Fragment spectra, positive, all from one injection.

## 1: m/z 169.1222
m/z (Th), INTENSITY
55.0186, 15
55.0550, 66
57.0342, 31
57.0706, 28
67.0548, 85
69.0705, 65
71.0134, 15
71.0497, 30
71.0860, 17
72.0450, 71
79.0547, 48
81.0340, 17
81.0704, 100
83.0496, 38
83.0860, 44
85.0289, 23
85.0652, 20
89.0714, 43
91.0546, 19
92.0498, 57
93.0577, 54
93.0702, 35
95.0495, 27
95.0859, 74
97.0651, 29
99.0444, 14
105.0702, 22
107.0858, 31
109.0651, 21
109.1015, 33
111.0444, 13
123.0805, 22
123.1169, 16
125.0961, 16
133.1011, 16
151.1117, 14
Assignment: Ion formula C10H17O2+; adduct and structure open. Confidence 1.00. It comes off at 10 s.
Assigned peaks: 55.0186 = C3H3O+; 55.0550 = C4H7+; 57.0342 = C3H5O+; 57.0706 = C4H9+; 67.0548 = C5H7+; 69.0705 = C5H9+; 71.0134 = C3H3O2+; 71.0497 = C4H7O+; 71.0860 = C5H11+; 79.0547 = C6H7+; 81.0340 = C5H5O+; 81.0704 = C6H9+; 83.0496 = C5H7O+; 83.0860 = C6H11+; 85.0289 = C4H5O2+; 85.0652 = C5H9O+; 91.0546 = C7H7+; 93.0702 = C7H9+; 95.0495 = C6H7O+; 95.0859 = C7H11+; 97.0651 = C6H9O+; 99.0444 = C5H7O2+; 105.0702 = C8H9+; 107.0858 = C8H11+; 109.0651 = C7H9O+; 109.1015 = C8H13+; 111.0444 = C6H7O2+; 123.0805 = C8H11O+; 123.1169 = C9H15+; 125.0961 = C8H13O+; 133.1011 = C10H13+; 151.1117 = C10H15O+

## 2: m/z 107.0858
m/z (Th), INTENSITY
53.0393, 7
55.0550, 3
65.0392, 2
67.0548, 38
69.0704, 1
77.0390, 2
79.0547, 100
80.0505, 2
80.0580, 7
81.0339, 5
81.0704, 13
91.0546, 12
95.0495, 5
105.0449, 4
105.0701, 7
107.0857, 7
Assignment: Ion formula C8H11+; adduct and structure open. Confidence 0.90. It comes off at 11 s.
Assigned peaks: 53.0393 = C4H5+; 67.0548 = C5H7+; 79.0547 = C6H7+; 81.0704 = C6H9+; 91.0546 = C7H7+; 107.0857 = C8H11+ precursor

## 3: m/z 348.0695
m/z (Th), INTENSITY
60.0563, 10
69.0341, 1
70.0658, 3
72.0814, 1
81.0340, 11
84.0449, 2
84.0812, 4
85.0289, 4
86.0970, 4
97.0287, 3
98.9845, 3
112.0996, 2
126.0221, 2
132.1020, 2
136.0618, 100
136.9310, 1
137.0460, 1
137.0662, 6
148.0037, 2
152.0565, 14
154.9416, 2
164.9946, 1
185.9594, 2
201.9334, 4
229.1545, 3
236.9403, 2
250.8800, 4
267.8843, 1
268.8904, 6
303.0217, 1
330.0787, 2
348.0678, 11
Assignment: Formula C10H14N5O7P, ion [M+H]+. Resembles adenosine 5'-monophosphate (Nc1ncnc2c1ncn2C1OC(COP(=O)(O)O)C(O)C1O) but not peak for peak; possibly an isomer. The isomer 3'-AMP (Nc1ncnc2c1ncn2C1OC(CO)C(OP(=O)(O)O)C1O) fits about as well. (Nucleosides, nucleotides, and analogues > Purine nucleotides). It comes off at 23 s.
Assigned peaks: 97.0287 = C5H5O2+; 348.0678 = C10H15N5O7P+ precursor

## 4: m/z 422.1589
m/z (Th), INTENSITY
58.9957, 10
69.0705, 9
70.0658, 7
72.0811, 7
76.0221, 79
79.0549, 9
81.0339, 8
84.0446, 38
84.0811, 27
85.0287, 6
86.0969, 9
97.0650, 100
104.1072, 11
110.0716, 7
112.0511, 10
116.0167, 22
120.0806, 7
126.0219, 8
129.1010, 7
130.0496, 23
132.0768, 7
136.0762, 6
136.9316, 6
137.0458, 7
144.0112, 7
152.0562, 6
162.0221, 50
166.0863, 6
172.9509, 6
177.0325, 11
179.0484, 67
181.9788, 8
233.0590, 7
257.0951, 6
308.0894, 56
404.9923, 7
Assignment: Ion C16H28N3O8S+, likely [M+H]+ of C16H27N3O8S; structure open. Likely class: Carboxylic acids and derivatives. Confidence 0.83. It comes off at 35 s.
Assigned peaks: 58.9957 = C2H3S+; 69.0705 = C5H9+; 70.0658 = C4H8N+; 72.0811 = C4H10N+; 76.0221 = C2H6NS+; 79.0549 = C6H7+; 81.0339 = C5H5O+; 84.0446 = C4H6NO+; 84.0811 = C5H10N+; 85.0287 = C4H5O2+; 86.0969 = C5H12N+; 97.0650 = C6H9O+; 104.1072 = C5H14NO+; 110.0716 = C5H8N3+; 112.0511 = C4H6N3O+; 116.0167 = C4H6NOS+; 120.0806 = C8H10N+; 126.0219 = C2H8NO3S+; 130.0496 = C5H8NO3+; 132.0768 = C4H10N3O2+; 136.0762 = C8H10NO+; 137.0458 = C4H9O5+; 144.0112 = C5H6NO2S+; 152.0562 = C4H10NO5+; 162.0221 = C5H8NO3S+; 166.0863 = C9H12NO2+; 179.0484 = C5H11N2O3S+; 233.0590 = C8H13N2O4S+; 257.0951 = C11H17N2O3S+; 308.0894 = C13H14N3O6+
Ranked candidates for C16H27N3O8S [M+H]+: CCC(O)C(CC=O)SCC(NC(=O)CCC(N)C(=O)O)C(=O)NCC(=O)O (in silico) (13%); none of these (87%)

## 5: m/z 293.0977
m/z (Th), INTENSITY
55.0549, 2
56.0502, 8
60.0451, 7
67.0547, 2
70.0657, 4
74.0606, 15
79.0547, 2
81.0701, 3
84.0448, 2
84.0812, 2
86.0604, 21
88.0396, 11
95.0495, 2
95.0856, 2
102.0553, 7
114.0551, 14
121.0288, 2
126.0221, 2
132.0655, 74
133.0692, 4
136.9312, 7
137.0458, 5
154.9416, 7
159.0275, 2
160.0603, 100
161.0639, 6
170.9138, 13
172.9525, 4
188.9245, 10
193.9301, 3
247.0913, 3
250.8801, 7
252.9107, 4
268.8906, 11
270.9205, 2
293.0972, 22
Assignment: C10H16N2O8, seen as [M+H]+; assigned to EDTA, O=C(O)CN(CCN(CC(=O)O)CC(=O)O)CC(=O)O. Likely class: Carboxylic acids and derivatives. Confidence 0.91. It comes off at 38 s.
Assigned peaks: 56.0502 = C3H6N+; 60.0451 = C2H6NO+; 70.0657 = C4H8N+; 74.0606 = C3H8NO+; 86.0604 = C4H8NO+; 88.0396 = C3H6NO2+; 102.0553 = C4H8NO2+; 114.0551 = C5H8NO2+; 132.0655 = C5H10NO3+; 160.0603 = C6H10NO4+ (*CCN(CC(=O)O)CC(=O)O); 293.0972 = C10H17N2O8+ precursor
Ranked candidates for C10H16N2O8 [M+H]+: EDTA, O=C(O)CN(CCN(CC(=O)O)CC(=O)O)CC(=O)O (91%); none of these (9%)

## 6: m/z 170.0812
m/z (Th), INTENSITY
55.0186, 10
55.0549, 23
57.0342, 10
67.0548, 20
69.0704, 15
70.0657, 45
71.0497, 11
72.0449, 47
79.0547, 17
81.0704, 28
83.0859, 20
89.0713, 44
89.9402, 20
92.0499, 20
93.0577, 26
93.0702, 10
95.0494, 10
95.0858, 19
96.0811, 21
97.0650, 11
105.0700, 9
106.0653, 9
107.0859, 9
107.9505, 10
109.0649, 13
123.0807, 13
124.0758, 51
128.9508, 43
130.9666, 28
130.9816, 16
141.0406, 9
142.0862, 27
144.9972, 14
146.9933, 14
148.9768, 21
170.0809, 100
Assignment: Ion formula C8H12NO3+; adduct and structure open. Confidence 0.94. It comes off at 38 s.
Assigned peaks: 55.0186 = C3H3O+; 55.0549 = C4H7+; 57.0342 = C3H5O+; 67.0548 = C5H7+; 69.0704 = C5H9+; 70.0657 = C4H8N+; 71.0497 = C4H7O+; 72.0449 = C3H6NO+; 79.0547 = C6H7+; 81.0704 = C6H9+; 83.0859 = C6H11+; 92.0499 = C6H6N+; 93.0577 = C6H7N+•; 93.0702 = C7H9+; 95.0494 = C6H7O+; 95.0858 = C7H11+; 96.0811 = C6H10N+; 97.0650 = C6H9O+; 106.0653 = C7H8N+; 109.0649 = C7H9O+; 124.0758 = C7H10NO+; 142.0862 = C7H12NO2+; 170.0809 = C8H12NO3+ precursor

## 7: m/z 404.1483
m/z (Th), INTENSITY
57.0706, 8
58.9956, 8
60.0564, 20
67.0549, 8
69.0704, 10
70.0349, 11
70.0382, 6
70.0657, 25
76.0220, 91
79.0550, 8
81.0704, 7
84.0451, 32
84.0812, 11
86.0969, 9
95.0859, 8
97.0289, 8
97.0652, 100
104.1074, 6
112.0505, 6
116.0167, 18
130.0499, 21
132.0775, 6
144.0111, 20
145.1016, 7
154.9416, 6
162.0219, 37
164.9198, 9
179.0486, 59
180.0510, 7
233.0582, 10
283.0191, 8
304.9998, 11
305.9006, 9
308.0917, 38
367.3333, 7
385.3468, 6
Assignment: Ion C16H26N3O7S+, likely [M+H]+ of C16H25N3O7S; structure open. Likely class: Carboxylic acids and derivatives. Confidence 0.91. It comes off at 42 s.
Assigned peaks: 57.0706 = C4H9+; 58.9956 = C2H3S+; 67.0549 = C5H7+; 69.0704 = C5H9+; 70.0657 = C4H8N+; 76.0220 = C2H6NS+; 79.0550 = C6H7+; 81.0704 = C6H9+; 84.0451 = C4H6NO+; 84.0812 = C5H10N+; 86.0969 = C5H12N+; 95.0859 = C7H11+; 97.0289 = C5H5O2+; 97.0652 = C6H9O+; 104.1074 = C5H14NO+; 112.0505 = C4H6N3O+; 116.0167 = C4H6NOS+; 130.0499 = C5H8NO3+; 132.0775 = C4H10N3O2+; 144.0111 = C5H6NO2S+; 145.1016 = C11H13+; 162.0219 = C5H8NO3S+; 308.0917 = C10H18N3O6S+

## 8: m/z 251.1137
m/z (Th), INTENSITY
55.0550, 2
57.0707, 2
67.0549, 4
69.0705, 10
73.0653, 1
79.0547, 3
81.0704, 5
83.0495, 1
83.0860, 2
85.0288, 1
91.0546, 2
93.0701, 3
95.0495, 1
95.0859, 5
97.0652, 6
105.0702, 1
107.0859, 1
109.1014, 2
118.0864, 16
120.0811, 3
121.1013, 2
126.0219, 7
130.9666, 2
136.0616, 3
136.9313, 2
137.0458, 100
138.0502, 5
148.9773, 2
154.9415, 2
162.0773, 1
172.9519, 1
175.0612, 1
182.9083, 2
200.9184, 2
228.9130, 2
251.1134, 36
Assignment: The ion is best explained as C11H15N4O3+. It comes off at 52 s.
Assigned peaks: 67.0549 = C5H7+; 69.0705 = C5H9+; 81.0704 = C6H9+; 95.0859 = C7H11+; 97.0652 = C6H9O+; 118.0864 = C5H12NO2+; 137.0458 = C5H5N4O+; 251.1134 = C11H15N4O3+ precursor

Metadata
Source: Mus musculus
Instrument: Q Exactive
Preparation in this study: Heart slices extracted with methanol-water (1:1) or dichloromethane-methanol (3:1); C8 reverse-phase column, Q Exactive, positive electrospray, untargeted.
Method: C8 column, positive mode, Q Exactive
Material: heart slices
Extract: dichloromethane-methanol (3:1)
Project: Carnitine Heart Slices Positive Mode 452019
